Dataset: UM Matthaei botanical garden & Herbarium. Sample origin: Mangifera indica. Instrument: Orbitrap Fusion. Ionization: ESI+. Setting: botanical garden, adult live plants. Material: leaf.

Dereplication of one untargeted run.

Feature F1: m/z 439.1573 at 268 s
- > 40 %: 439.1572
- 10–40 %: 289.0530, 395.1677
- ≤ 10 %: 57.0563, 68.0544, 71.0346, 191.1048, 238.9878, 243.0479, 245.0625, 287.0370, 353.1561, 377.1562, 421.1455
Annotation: Likely formula C19H28O10 ([M+Na]+, ion C19H28NaO10+). Confidence 0.94.

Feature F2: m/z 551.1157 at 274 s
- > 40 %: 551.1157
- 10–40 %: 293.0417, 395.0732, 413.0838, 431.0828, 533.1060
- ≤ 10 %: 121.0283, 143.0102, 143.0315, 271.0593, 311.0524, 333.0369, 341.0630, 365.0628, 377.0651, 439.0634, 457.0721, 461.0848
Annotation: [M+Na]+ of C26H24O12. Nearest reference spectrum 3-[2-O-(4-Hydroxybenzoyl)-beta-D-glucopyranosyl]-2,4,4',6-tetrahydroxybenzophenone, O=C(OC1C(c2c(O)cc(O)c(C(=O)c3ccc(O)cc3)c2O)OC(CO)C(O)C1O)c1ccc(O)cc1; the fit is partial, so an isomer is as likely.

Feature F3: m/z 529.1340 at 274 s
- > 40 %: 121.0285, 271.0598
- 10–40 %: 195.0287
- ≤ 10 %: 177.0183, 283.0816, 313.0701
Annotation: Level 2: 3-[2-O-(4-Hydroxybenzoyl)-beta-D-glucopyranosyl]-2,4,4',6-tetrahydroxybenzophenone | C26H24O12 | [M+H]+ | O=C(OC1C(c2c(O)cc(O)c(C(=O)c3ccc(O)cc3)c2O)OC(CO)C(O)C1O)c1ccc(O)cc1

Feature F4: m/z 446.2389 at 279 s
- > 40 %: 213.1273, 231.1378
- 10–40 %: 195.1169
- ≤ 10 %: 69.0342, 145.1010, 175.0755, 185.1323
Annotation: Likely formula C21H32O9 ([M+NH4]+, ion C21H36NO9+). Confidence 0.96.

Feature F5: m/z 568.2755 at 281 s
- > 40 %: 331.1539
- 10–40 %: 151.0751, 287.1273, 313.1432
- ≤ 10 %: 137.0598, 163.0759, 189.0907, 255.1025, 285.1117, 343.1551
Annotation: Likely formula C28H38O11 ([M+NH4]+, ion C28H42NO11+). Confidence 0.91.

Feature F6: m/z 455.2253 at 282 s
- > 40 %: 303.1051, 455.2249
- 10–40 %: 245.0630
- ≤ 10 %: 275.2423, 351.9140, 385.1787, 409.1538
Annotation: Likely formula C21H36O9 ([M+Na]+, ion C21H36NaO9+). Confidence 0.97.

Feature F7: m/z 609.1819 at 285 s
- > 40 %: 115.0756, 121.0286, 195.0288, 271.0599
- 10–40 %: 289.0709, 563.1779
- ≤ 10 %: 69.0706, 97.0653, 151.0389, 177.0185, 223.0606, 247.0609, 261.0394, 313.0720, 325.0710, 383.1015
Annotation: Ion formula C28H33O15+; adduct and structure open. Confidence 0.94.

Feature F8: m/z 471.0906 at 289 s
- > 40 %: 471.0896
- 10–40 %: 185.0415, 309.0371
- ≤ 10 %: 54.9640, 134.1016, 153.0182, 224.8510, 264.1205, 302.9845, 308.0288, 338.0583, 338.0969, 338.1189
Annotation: Ion formula C21H20NaO11+; adduct and structure open. Possibly formed in the source. Confidence 1.00.
